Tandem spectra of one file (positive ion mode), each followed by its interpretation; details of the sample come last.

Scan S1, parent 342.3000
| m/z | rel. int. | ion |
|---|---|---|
| 279.2318 | 100 | C18H31O2+ (C2H9NO lost) |
| 325.2711 | 77 | C20H37O3+ (NH3 lost) |
| 153.1280 | 27 | C10H17O+ |
| 95.0854 | 20 | C7H11+ |
| 326.2745 | 17 |  |
| 280.2305 | 16 |  |
| 81.0727 | 12 |  |
| 109.0990 | 10 |  |
| 297.2199 | 9 |  |
| 233.2278 | 8 |  |
The ion is C20H40NO3+. Observed at 612 s.

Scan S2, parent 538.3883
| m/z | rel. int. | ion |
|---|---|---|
| 538.3870 | 100 | precursor |
| 397.3657 | 71 | C25H49O3+ |
| 535.2728 | 52 |  |
| 520.3768 | 22 | C27H55NO6P+ (H2O lost) |
| 536.2746 | 20 |  |
| 142.0274 | 13 |  |
| 398.3692 | 12 |  |
| 366.3703 | 8 | C24H48NO+ |
| 521.3740 | 7 |  |
| 216.0638 | 6 |  |
Fragments are those of a lysophosphatidylethanolamine. Mass fits LPE 22:0, C27H56NO7P, as [M+H]+. Observed at 614 s.

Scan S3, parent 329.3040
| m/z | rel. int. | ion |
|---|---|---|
| 311.2936 | 100 | C20H39O2+ (H2O lost) |
| 265.2511 | 38 | C18H33O+ (C2H8O2 lost) |
| 312.2975 | 36 |  |
| 247.2411 | 19 | C18H31+ (C2H10O3 lost) |
| 135.1164 | 12 | C10H15+ |
| 121.1011 | 9 | C9H13+ |
| 95.0865 | 7 |  |
| 83.0866 | 7 |  |
| 97.1019 | 7 | C7H13+ |
| 149.1327 | 6 | C11H17+ |
Likely formula C20H40O3 ([M+H]+, ion C20H41O3+). Observed at 620 s.
Ranked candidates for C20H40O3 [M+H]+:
  ethyl 12-hydroxyoctadecanoate, CCCCCCC(O)CCCCCCCCCCC(=O)OCC (0.09)
  ethyl 10-hydroxyoctadecanoate, CCCCCCCCC(O)CCCCCCCCC(=O)OCC (0.07)
  ethyl 9-hydroxyoctadecanoate, CCCCCCCCCC(O)CCCCCCCC(=O)OCC (0.06)
  none of these (0.78)

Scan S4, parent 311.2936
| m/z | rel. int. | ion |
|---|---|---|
| 311.2937 | 100 | precursor |
| 265.2521 | 58 | C18H33O+ (C2H6O lost) |
| 247.2411 | 37 | C18H31+ (C2H8O2 lost) |
| 135.1167 | 12 | C10H15+ |
| 266.2535 | 11 |  |
| 121.1015 | 10 | C9H13+ |
| 149.1315 | 9 | C11H17+ |
| 83.0863 | 8 | C6H11+ |
| 97.1012 | 8 | C7H13+ |
| 248.2461 | 8 |  |
Likely formula C20H38O2 ([M+H]+, ion C20H39O2+). Observed at 622 s.

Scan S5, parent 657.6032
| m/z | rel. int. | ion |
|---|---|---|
| 311.2935 | 100 | C20H39O2+ |
| 265.2509 | 20 | C18H33O+ |
| 312.2961 | 19 |  |
| 247.2412 | 14 | C18H31+ |
| 329.3047 | 5 | C20H41O3+ |
| 266.2550 | 5 |  |
| 135.1157 | 3 |  |
The ion is C40H81O6+. Class: Fatty Acyls. Observed at 622 s.

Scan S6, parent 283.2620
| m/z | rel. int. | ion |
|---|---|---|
| 265.2519 | 100 | C18H33O+ (H2O lost) |
| 247.2400 | 74 | C18H31+ (2 H2O lost) |
| 283.2614 | 46 | precursor |
| 83.0865 | 34 |  |
| 121.1021 | 29 |  |
| 163.1470 | 25 |  |
| 85.1018 | 25 | C6H13+ |
| 139.1105 | 24 | C9H15O+ |
| 213.1838 | 24 | C13H25O2+ (C5H10 lost) |
| 153.1239 | 23 |  |
The ion is C18H35O2+. Observed at 630 s.

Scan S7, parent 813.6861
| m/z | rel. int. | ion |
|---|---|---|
| 184.0723 | 100 | C5H15NO4P+ |
| 813.6869 | 18 | precursor |
| 810.5934 | 6 |  |
| 185.0747 | 5 |  |
| 811.6525 | 4 |  |
| 86.0962 | 4 |  |
| 124.9997 | 3 |  |
sphingomyelin; SM 42:2;O2; C47H93N2O6P; [M+H]+. Sum composition; the individual chains are not resolved. Observed at 655 s.

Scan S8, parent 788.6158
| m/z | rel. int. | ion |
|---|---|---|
| 184.0730 | 100 | C5H15NO4P+ |
| 788.6210 | 26 | precursor |
| 605.5456 | 8 | C39H73O4+ |
| 185.0742 | 6 |  |
| 124.9990 | 5 | C2H6O4P+ |
| 186.0776 | 4 |  |
| 606.5518 | 3 |  |
phosphatidylcholine; PC 36:1; C44H86NO8P; [M+H]+. Observed at 656 s.

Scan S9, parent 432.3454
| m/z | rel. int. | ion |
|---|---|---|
| 166.0867 | 100 | C9H12NO2+ |
| 165.0909 | 81 | C10H13O2+ |
| 120.0796 | 42 | C8H10N+ |
| 432.3484 | 20 | precursor |
| 95.0836 | 10 |  |
| 167.0926 | 8 |  |
| 430.3587 | 8 |  |
| 340.2971 | 7 |  |
| 239.0220 | 7 |  |
| 415.1100 | 6 |  |
The ion is C27H46NO3+. Observed at 665 s.

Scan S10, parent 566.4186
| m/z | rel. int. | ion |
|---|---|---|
| 566.4200 | 100 | precursor |
| 425.3949 | 67 |  |
| 426.4036 | 32 |  |
| 563.4282 | 29 |  |
| 548.4161 | 25 |  |
| 563.3868 | 24 |  |
| 564.4364 | 12 |  |
| 495.1482 | 10 |  |
| 439.3463 | 10 |  |
| 505.3619 | 10 | C27H54O6P+ (C2H7NO lost) |
Level 3: LPE 24:0 | C29H60NO7P | [M+H]+. Observed at 672 s.

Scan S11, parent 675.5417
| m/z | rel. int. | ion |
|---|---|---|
| 184.0729 | 100 | C5H15NO4P+ |
| 675.5410 | 30 | precursor |
| 538.5195 | 8 | C34H68NO3+ |
| 185.0757 | 7 |  |
SM 32:1;O2, C37H75N2O6P, [M+H]+; sphingomyelin by its class-specific fragments. Observed at 681 s.

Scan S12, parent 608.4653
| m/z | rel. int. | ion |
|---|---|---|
| 608.4631 | 100 | precursor |
| 184.0724 | 62 | C5H15NO4P+ |
| 104.1073 | 20 | C5H14NO+ |
| 430.3759 | 15 |  |
| 165.0916 | 9 | C10H13O2+ |
| 185.0785 | 7 |  |
| 590.4470 | 6 |  |
| 431.3746 | 6 |  |
| 125.0008 | 5 |  |
| 166.0597 | 3 |  |
lysophosphatidylcholine; LPC 24:0; C32H66NO7P; [M+H]+. Observed at 689 s.

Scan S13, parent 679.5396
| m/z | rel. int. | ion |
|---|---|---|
| 538.5189 | 100 | C34H68NO3+ |
| 679.5410 | 29 | precursor |
| 539.5239 | 25 |  |
| 184.0721 | 10 | C5H15NO4P+ |
| 300.2863 | 9 |  |
| 540.5255 | 6 |  |
| 282.2779 | 4 | C18H36NO+ |
| 326.3066 | 4 |  |
| 520.5090 | 3 |  |
The ion is C36H76N2O7P+. Observed at 691 s.

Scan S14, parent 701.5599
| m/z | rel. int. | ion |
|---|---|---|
| 184.0725 | 100 | C5H15NO4P+ |
| 701.5607 | 57 | precursor |
| 124.9985 | 5 | C4HN2O3+ |
| 185.0749 | 3 |  |
Lipid SM 34:2;O2 (C39H77N2O6P, [M+H]+); chains and positions are not fixed. Observed at 694 s.

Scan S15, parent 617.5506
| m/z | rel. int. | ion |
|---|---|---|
| 263.2361 | 100 | C18H31O+ |
| 309.2773 | 84 | C20H37O2+ |
| 245.2260 | 66 | C18H29+ |
| 264.2386 | 23 |  |
| 121.1017 | 21 | C9H13+ |
| 95.0851 | 19 | C7H11+ |
| 97.1007 | 14 | C7H13+ |
| 135.1161 | 14 | C10H15+ |
| 109.1019 | 14 | C8H13+ |
| 177.0523 | 12 |  |
The ion is C40H73O4+. Observed at 701 s.

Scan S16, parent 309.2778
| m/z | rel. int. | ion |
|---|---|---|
| 263.2358 | 100 | C18H31O+ (C2H6O lost) |
| 309.2786 | 69 | precursor |
| 245.2257 | 55 | C18H29+ (C2H8O2 lost) |
| 135.1165 | 18 | C10H15+ |
| 264.2384 | 17 |  |
| 109.1006 | 16 | C8H13+ |
| 246.2283 | 16 |  |
| 95.0859 | 15 | C7H11+ |
| 123.1168 | 15 | C9H15+ |
| 81.0713 | 13 |  |
The ion is C20H37O2+. Observed at 701 s.

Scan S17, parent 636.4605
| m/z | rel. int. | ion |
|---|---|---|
| 495.4398 | 100 | C31H59O4+ |
| 496.4450 | 40 |  |
| 633.5156 | 29 |  |
| 636.4633 | 24 | precursor |
| 634.5192 | 14 |  |
| 633.4337 | 10 |  |
| 634.4620 | 9 |  |
| 634.4114 | 8 |  |
| 541.5040 | 4 |  |
| 634.1447 | 4 |  |
PE 28:0, C33H66NO8P, [M+H]+; phosphatidylethanolamine by its class-specific fragments. Observed at 718 s.

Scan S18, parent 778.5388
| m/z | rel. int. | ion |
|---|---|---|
| 184.0721 | 100 | C5H15NO4P+ |
| 778.5443 | 39 | precursor |
| 185.0774 | 6 |  |
| 775.5648 | 4 |  |
| 776.5270 | 4 |  |
| 125.0022 | 3 |  |
Lipid: PC 36:6 (C44H76NO8P, [M+H]+). Observed at 728 s.

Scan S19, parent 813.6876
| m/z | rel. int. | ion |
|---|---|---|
| 184.0726 | 100 | C5H15NO4P+ |
| 813.6864 | 20 | precursor |
| 185.0777 | 7 |  |
| 124.9995 | 5 | C2H6O4P+ |
Likely formula C47H93N2O6P ([M+H]+, ion C47H94N2O6P+). Observed at 728 s.

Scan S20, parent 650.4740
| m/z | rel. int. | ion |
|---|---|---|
| 509.4574 | 100 | C32H61O4+ |
| 650.4715 | 40 | precursor |
| 510.4591 | 40 |  |
| 647.4288 | 7 |  |
| 511.4700 | 6 | C32H63O4+ |
| 647.5141 | 5 |  |
| 111.1169 | 5 | C8H15+ |
| 648.3915 | 5 |  |
| 648.4745 | 5 |  |
| 647.4836 | 5 |  |
Fragments are those of a phosphatidylethanolamine. Mass fits PE 29:0, C34H68NO8P, as [M+H]+. Observed at 733 s.

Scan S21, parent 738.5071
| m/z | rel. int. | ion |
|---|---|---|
| 597.4868 | 100 | C39H65O4+ |
| 738.5082 | 48 | precursor |
| 598.4961 | 38 | C35H69NO4P+ |
| 311.2567 | 20 | C19H35O3+ |
| 184.0720 | 10 | C5H15NO4P+ |
| 237.2200 | 8 | C16H29O+ |
| 203.1782 | 6 | C15H23+ |
| 312.2541 | 6 | C18H34NO3+ |
| 109.0994 | 5 |  |
| 599.4969 | 5 |  |
The ion is C41H73NO8P+. Observed at 733 s.

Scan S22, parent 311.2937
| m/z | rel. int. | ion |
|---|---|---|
| 311.2936 | 100 | precursor |
| 265.2514 | 45 | C18H33O+ (C2H6O lost) |
| 247.2404 | 35 | C18H31+ (C2H8O2 lost) |
| 149.1308 | 17 |  |
| 135.1152 | 15 |  |
| 121.1018 | 10 | C9H13+ |
| 227.1999 | 10 | C14H27O2+ (C6H12 lost) |
| 266.2553 | 9 |  |
| 109.1010 | 8 | C8H13+ |
| 95.0862 | 8 | C7H11+ |
Likely formula C20H38O2 ([M+H]+, ion C20H39O2+). Observed at 735 s.

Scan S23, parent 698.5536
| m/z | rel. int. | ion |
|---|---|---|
| 264.2686 | 100 | C18H34N+ |
| 698.5586 | 50 | precursor |
| 518.4912 | 23 | C34H64NO2+ |
| 282.2785 | 14 | C18H36NO+ |
| 252.2652 | 13 |  |
| 265.2681 | 12 |  |
| 184.0712 | 7 |  |
| 520.5208 | 7 |  |
| 536.5004 | 6 | C34H66NO3+ |
| 247.2422 | 5 | C18H31+ |
HexCer 18:1;O2/16:1, C40H75NO8, [M+H]+; hexosylceramide by its class-specific fragments. Observed at 738 s.

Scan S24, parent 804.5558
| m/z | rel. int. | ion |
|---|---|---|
| 184.0717 | 100 | C9H12O4+• |
| 804.5538 | 28 | precursor |
| 738.5529 | 7 |  |
| 185.0769 | 7 |  |
| 739.5549 | 6 |  |
| 783.4873 | 3 |  |
Fragments are those of a phosphatidylcholine. Mass fits PC 38:7, C46H78NO8P, as [M+H]+. Observed at 739 s.

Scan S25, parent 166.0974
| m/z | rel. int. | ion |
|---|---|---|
| 166.0957 | 100 | precursor |
| 124.0864 | 31 | C6H10N3+ (C2H2O lost) |
| 120.0815 | 14 |  |
| 148.0867 | 10 | C8H10N3+ (H2O lost) |
| 149.0677 | 7 |  |
Likely formula C8H11N3O ([M+H]+, ion C8H12N3O+). Observed at 743 s.
Ranked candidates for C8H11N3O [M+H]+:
  N-(4,6-dimethylpyrimidin-2-yl)acetamide, CC(=O)Nc1nc(C)cc(C)n1 (0.10)
  N-(2,4-diaminophenyl)acetamide, CC(=O)Nc1ccc(N)cc1N (0.03)
  none of these (0.87)

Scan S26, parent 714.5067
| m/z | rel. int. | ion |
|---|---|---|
| 184.0720 | 100 | C5H15NO4P+ |
| 573.4875 | 91 | C37H65O4+ |
| 714.5024 | 41 | precursor |
| 574.4906 | 35 |  |
| 264.2680 | 28 | C18H34N+ |
| 575.4923 | 14 |  |
| 711.5546 | 12 |  |
| 536.4999 | 11 | C34H66NO3+ |
| 265.2767 | 11 |  |
| 135.1161 | 10 | C10H15+ |
The ion is C39H73NO8P+. Observed at 745 s.

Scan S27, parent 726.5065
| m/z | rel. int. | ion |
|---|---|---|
| 585.4873 | 100 | C38H65O4+ |
| 726.5027 | 86 | precursor |
| 184.0738 | 68 | C5H15NO4P+ |
| 582.5494 | 48 |  |
| 723.5619 | 32 |  |
| 299.2565 | 26 | C18H35O3+ |
| 586.4886 | 25 |  |
| 583.5500 | 21 |  |
| 724.5718 | 14 |  |
| 585.4242 | 9 | C33H62O6P+ |
The ion is C40H73NO8P+. Observed at 745 s.

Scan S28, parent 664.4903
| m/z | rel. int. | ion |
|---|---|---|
| 523.4706 | 100 | C33H63O4+ |
| 524.4755 | 33 |  |
| 664.4911 | 31 | precursor |
| 525.4898 | 9 |  |
| 250.2564 | 8 |  |
| 662.5262 | 7 |  |
| 661.4590 | 5 |  |
| 95.0894 | 4 |  |
| 137.1353 | 4 |  |
| 299.2595 | 4 |  |
PE 30:0, C35H70NO8P, [M+H]+; phosphatidylethanolamine by its class-specific fragments. Observed at 755 s.

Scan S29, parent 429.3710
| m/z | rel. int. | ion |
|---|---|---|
| 429.3722 | 100 | precursor |
| 165.0901 | 62 | C10H13O2+ |
| 427.2985 | 24 |  |
| 205.1234 | 13 |  |
| 177.0913 | 13 | C11H13O2+ |
| 191.1031 | 9 |  |
| 109.1048 | 9 |  |
| 192.1074 | 8 |  |
| 163.1116 | 8 | C11H15O+ |
| 411.3653 | 7 |  |
The ion is C29H49O2+. Observed at 765 s.

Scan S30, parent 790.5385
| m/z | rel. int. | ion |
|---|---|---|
| 649.5214 | 100 | C39H72NO4P+• |
| 790.5412 | 74 | precursor |
| 650.5241 | 42 |  |
| 184.0723 | 19 | C5H15NO4P+ |
| 651.5325 | 12 | C43H71O4+ |
| 786.5097 | 7 |  |
| 787.5082 | 7 |  |
| 788.6096 | 7 |  |
| 265.2554 | 6 |  |
| 605.5491 | 5 | C39H73O4+ |
The ion is C45H77NO8P+. Observed at 773 s.

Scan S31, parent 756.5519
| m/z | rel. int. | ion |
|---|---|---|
| 184.0731 | 100 | C5H15NO4P+ |
| 756.5551 | 29 | precursor |
| 185.0758 | 5 |  |
| 186.0779 | 4 |  |
Fragments are those of a phosphatidylcholine. Mass fits PC 34:3, C42H78NO8P, as [M+H]+. Observed at 780 s.

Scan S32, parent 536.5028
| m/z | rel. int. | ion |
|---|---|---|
| 262.2518 | 100 | C18H32N+ |
| 518.4920 | 88 | C34H64NO2+ (H2O lost) |
| 263.2532 | 16 |  |
| 519.4954 | 15 |  |
| 280.2617 | 15 | C18H34NO+ |
| 250.2505 | 10 |  |
| 500.4804 | 7 | C34H62NO+ (2 H2O lost) |
| 520.5062 | 5 |  |
| 488.4851 | 4 |  |
| 281.2680 | 3 |  |
Likely formula C34H65NO3 ([M+H]+, ion C34H66NO3+). Observed at 789 s.

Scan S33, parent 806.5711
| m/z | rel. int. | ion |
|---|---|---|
| 184.0728 | 100 | C5H15NO4P+ |
| 806.5654 | 36 | precursor |
| 125.0016 | 13 |  |
| 167.9819 | 10 |  |
| 185.0735 | 8 |  |
| 166.0594 | 8 |  |
| 804.4525 | 7 |  |
| 86.1008 | 7 |  |
| 157.1047 | 7 |  |
| 144.0639 | 6 |  |
[M+H]+ of PC 38:6, C46H80NO8P (rule-based lipid annotation). Observed at 794 s.

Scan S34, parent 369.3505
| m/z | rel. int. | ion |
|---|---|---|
| 369.3506 | 100 | precursor |
| 147.1166 | 20 | C11H15+ |
| 161.1320 | 15 | C12H17+ |
| 135.1168 | 8 | C10H15+ |
| 215.1786 | 7 | C16H23+ |
| 109.1009 | 6 | C8H13+ |
| 175.1462 | 6 |  |
| 95.0853 | 5 | C7H11+ |
| 119.0864 | 4 |  |
| 247.2405 | 4 | C18H31+ |
The ion is C27H45+. Observed at 796 s.

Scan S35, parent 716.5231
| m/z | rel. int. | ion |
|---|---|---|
| 575.5063 | 100 |  |
| 576.5088 | 48 |  |
| 713.5704 | 45 |  |
| 716.5241 | 38 | precursor |
| 714.5838 | 32 |  |
| 577.5062 | 16 |  |
| 714.5016 | 11 |  |
| 308.2950 | 8 | C20H38NO+ |
| 331.2610 | 8 | C22H35O2+ |
| 266.2536 | 7 |  |
phosphatidylethanolamine; PE 34:2; C39H74NO8P; [M+H]+. Observed at 802 s.

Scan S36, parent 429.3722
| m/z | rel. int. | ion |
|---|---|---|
| 429.3735 | 100 | precursor |
| 165.0901 | 35 | C10H13O2+ |
| 427.3081 | 13 |  |
| 205.1220 | 5 | C13H17O2+ |
| 177.0928 | 5 |  |
| 427.3425 | 4 |  |
| 163.1102 | 4 |  |
| 191.1088 | 3 |  |
| 275.2000 | 3 | C18H27O2+ |
| 137.0933 | 3 |  |
The ion is C29H49O2+. Observed at 812 s.

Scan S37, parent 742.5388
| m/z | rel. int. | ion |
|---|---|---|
| 601.5176 | 100 | C39H69O4+ |
| 742.5386 | 46 | precursor |
| 703.4681 | 40 |  |
| 602.5269 | 30 | C35H73NO4P+ |
| 164.0077 | 25 |  |
| 739.5062 | 22 |  |
| 605.4924 | 19 |  |
| 603.5250 | 14 |  |
| 601.4592 | 12 | C34H66O6P+ |
| 704.4683 | 12 |  |
Level 3: PE 36:3 | C41H76NO8P | [M+H]+. Only the total of carbons and double bonds is known. Observed at 823 s.

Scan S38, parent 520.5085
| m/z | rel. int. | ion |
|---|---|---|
| 264.2692 | 100 | C18H34N+ |
| 520.5072 | 90 | precursor |
| 265.2712 | 19 |  |
| 282.2757 | 15 |  |
| 252.2661 | 11 |  |
| 502.5071 | 9 |  |
| 83.0846 | 4 | C6H11+ |
| 502.4706 | 4 |  |
| 406.8476 | 3 |  |
| 518.3695 | 3 |  |
ceramide; Cer 18:1;O2/16:0; C34H67NO3; [M+H-H2O]+. Double-bond positions are not determined. Observed at 828 s.

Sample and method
Sample origin: Mus musculus
Acquired on: maXis
Study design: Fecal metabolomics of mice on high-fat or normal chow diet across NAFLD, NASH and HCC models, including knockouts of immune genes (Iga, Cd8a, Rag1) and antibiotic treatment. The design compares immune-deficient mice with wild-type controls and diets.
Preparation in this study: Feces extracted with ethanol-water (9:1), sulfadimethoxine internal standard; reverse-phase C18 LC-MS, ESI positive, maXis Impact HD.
Material: feces
Treatment: high-fat diet
Strain: C57Bl/6
Health: NASH, obesity
Antibiotics: none
Genotype: wild type
Method: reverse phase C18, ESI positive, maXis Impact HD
Time: 6 months
Extract: ethanol-water (9:1)
Data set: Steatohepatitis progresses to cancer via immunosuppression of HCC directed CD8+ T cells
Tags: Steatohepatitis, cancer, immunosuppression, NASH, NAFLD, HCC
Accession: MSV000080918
